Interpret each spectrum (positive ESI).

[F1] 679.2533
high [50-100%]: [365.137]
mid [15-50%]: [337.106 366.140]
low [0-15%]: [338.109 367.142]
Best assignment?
Formula only (level 4): ion C21H48N2O20P+; adduct uncertain. tR 9.2 min.
Assigned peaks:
365.137 C15H26O8P+

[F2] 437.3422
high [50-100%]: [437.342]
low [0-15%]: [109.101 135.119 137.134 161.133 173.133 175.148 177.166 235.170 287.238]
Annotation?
Composition C30H45O2+; not identified further. Class: Prenol lipids. (p = 1.00). tR 9.0 min.
Assigned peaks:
437.342 C30H45O2+ (precursor)
287.238 C20H31O+ loss of C10H14O
235.170 C15H23O2+
175.148 C13H19+
173.133 C13H17+
161.133 C12H17+
109.101 C8H13+
Ranked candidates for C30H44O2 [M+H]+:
CC1CCC2(C)CCC3(C)C(=CC(=O)C4C5(C)C=CC(=O)C(C)(C)C5CCC43C)C2C1C (in silico), p=7%
CC1(C)CCC2(C)CCC3(C)C(=CC(=O)C4C5(C)C=CC(=O)C(C)(C)C5CCC43C)C2C1 (in silico), p=6%
none of these, p=87%

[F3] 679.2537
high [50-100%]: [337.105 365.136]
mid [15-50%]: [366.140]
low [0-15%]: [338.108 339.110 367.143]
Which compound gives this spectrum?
Precursor ion composition C21H48N2O20P+; no structure assigned. tR 9.7 min.

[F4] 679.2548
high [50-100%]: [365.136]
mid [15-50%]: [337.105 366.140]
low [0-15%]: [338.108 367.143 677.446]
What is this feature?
Precursor ion composition C21H48N2O20P+; no structure assigned. tR 9.1 min.

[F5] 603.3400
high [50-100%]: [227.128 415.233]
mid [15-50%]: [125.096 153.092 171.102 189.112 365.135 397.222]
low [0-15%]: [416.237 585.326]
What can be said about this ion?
Best ion formula, uncertain: C30H51O12+. tR 5.8 min.
Assigned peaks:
585.326 C30H49O11+ loss of H2O
415.233 C21H35O8+ loss of C9H16O4
397.222 C21H33O7+
227.128 C12H19O4+
189.112 C9H17O4+
171.102 C9H15O3+
153.092 C9H13O2+
125.096 C8H13O+

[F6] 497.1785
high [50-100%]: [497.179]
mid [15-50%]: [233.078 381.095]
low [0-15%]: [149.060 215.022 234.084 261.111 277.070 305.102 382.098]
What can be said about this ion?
Ion C25H30NaO9+, likely [M+Na]+ of C25H30O9; structure open. (p = 0.92). tR 5.7 min.
Assigned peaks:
497.179 C25H30NaO9+ (precursor)
381.095 C19H18NaO7+ loss of C6H12O2
305.102 C16H17O6+ loss of C9H13NaO3
233.078 C11H14NaO4+
149.060 C9H9O2+

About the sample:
Source: Homo sapiens
MS platform: maXis
Preparation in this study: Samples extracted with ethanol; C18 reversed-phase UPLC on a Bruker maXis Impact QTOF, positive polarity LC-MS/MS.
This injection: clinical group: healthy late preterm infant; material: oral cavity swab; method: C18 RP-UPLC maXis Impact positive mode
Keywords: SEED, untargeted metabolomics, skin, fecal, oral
